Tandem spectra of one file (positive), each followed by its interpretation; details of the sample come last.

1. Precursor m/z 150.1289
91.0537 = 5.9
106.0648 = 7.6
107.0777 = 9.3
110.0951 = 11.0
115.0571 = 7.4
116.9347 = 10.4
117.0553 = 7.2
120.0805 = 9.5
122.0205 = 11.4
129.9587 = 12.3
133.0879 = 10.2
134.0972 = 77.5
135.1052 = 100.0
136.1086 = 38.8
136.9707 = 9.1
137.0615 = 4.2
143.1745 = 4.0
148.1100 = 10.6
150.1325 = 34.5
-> Ion formula C10H16N+; adduct and structure open. Likely class: Pyridines and derivatives. RT = 214 s

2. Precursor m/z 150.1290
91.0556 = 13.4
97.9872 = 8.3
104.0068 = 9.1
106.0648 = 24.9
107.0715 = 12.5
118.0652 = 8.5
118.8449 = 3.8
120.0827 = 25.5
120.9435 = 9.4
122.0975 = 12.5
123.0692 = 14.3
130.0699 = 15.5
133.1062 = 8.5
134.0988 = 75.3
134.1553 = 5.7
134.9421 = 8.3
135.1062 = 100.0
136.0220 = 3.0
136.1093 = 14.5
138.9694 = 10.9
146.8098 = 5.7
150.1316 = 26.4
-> Ion formula C10H16N+; adduct and structure open. Likely class: Pyridines and derivatives. RT = 223 s

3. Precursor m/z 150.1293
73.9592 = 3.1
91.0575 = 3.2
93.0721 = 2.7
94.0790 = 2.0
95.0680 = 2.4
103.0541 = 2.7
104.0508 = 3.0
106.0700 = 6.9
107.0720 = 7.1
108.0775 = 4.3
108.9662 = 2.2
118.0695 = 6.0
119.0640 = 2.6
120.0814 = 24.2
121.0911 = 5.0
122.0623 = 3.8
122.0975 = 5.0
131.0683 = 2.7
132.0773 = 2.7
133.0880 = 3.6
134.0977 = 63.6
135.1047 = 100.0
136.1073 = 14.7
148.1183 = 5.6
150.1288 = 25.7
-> Ion formula C10H16N+; adduct and structure open. Likely class: Pyridines and derivatives. RT = 361 s

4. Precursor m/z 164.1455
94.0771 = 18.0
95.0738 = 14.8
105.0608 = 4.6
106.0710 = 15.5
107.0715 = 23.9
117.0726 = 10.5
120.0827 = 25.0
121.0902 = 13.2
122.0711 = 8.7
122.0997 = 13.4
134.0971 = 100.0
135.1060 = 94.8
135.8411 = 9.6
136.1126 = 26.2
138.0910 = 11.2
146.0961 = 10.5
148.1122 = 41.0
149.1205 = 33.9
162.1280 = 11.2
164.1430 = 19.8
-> Likely formula C11H17N ([M+H]+, ion C11H18N+). RT = 583 s

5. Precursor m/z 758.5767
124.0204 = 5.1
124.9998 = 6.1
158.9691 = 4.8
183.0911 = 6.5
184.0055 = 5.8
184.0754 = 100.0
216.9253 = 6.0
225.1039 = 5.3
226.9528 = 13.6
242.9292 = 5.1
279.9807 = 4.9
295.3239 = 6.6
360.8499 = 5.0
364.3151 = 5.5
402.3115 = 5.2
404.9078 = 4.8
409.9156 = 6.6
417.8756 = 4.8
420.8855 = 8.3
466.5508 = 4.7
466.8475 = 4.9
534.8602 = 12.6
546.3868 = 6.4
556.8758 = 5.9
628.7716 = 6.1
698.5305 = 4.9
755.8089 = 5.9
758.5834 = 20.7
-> [M+H]+ of PC 34:2, C42H80NO8P. RT = 600 s

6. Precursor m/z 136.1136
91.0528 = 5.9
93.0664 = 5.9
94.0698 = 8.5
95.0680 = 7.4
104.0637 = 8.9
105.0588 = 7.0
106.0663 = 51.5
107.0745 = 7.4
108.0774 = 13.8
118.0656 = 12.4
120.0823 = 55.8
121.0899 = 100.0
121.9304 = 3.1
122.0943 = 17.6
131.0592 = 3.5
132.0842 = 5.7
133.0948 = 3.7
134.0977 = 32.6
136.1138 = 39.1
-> Ion formula C9H14N+; adduct and structure open. Likely class: Pyridines and derivatives. RT = 605 s

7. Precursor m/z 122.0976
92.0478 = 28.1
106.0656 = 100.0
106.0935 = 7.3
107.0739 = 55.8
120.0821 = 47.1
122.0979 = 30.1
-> Likely formula C8H11N ([M+H]+, ion C8H12N+). Likely class: Pyridines and derivatives. RT = 615 s.
Possible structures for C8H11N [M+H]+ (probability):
2,4,6-Trimethylpyridine, Cc1cc(C)nc(C)c1: 38%
2,3,6-trimethylpyridine, Cc1ccc(C)c(C)n1: 4%
none of these: 58%

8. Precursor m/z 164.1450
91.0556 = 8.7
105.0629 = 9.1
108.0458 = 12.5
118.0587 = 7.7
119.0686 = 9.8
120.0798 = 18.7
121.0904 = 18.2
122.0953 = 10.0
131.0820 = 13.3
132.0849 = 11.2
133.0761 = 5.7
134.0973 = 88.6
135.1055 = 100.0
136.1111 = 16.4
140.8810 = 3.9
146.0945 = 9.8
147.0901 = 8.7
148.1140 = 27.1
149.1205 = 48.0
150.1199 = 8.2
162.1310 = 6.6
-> Likely formula C11H17N ([M+H]+, ion C11H18N+). Likely class: Pyridines and derivatives. RT = 649 s

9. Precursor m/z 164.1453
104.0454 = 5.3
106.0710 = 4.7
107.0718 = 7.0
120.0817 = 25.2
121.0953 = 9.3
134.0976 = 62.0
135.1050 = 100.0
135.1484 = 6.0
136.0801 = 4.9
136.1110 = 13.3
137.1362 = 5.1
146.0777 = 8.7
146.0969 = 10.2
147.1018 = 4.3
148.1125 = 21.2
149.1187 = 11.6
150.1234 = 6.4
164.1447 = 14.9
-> Likely formula C11H17N ([M+H]+, ion C11H18N+). RT = 683 s

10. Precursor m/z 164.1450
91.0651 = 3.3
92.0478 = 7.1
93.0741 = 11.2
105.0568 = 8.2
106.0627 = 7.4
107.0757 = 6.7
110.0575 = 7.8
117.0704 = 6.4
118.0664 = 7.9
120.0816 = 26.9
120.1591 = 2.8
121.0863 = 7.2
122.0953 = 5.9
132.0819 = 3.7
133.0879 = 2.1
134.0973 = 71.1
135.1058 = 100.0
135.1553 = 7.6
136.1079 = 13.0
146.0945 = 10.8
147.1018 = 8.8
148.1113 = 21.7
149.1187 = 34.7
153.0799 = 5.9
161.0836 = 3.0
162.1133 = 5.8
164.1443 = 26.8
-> Likely formula C11H17N ([M+H]+, ion C11H18N+). Likely class: Pyridines and derivatives. RT = 713 s

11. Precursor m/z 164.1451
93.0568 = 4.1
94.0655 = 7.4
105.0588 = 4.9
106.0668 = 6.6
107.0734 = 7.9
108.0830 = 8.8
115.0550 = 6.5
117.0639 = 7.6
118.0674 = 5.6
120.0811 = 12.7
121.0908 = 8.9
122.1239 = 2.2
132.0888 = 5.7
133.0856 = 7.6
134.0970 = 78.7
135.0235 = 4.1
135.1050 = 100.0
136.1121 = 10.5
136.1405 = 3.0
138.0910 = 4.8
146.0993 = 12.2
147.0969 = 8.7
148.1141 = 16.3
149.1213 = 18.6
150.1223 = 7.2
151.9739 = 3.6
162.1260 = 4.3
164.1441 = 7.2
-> Likely formula C11H17N ([M+H]+, ion C11H18N+). RT = 716 s

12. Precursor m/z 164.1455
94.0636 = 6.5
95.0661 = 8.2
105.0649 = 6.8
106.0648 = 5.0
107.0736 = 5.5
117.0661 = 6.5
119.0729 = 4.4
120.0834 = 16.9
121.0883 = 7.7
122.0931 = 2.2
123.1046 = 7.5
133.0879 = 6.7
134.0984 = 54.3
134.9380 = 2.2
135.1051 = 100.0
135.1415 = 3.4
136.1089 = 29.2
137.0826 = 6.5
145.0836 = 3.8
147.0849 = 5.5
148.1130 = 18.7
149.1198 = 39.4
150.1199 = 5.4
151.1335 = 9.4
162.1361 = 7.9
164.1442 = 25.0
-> Likely formula C11H17N ([M+H]+, ion C11H18N+). RT = 747 s

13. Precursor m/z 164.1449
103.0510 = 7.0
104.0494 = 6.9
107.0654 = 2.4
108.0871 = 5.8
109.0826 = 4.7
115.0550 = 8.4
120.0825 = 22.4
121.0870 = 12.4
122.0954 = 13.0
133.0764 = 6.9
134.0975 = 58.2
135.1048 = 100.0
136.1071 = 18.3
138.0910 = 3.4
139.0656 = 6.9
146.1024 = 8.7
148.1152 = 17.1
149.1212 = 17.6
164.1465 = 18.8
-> Likely formula C11H17N ([M+H]+, ion C11H18N+). Likely class: Pyridines and derivatives. RT = 750 s

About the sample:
Species: Homo sapiens
MS platform: maXis
Study design: Longitudinal sputum samples from cystic fibrosis patients were profiled by untargeted LC-MS/MS to see how the sputum metabolome changes through pulmonary exacerbation, treatment and stable periods. The design also examines patient-to-patient variation, including one patient followed over several exacerbations.
Extract: ethyl acetate then methanol
Material: sputum
Method: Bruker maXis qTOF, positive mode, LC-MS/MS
Clinical group: cystic fibrosis
Data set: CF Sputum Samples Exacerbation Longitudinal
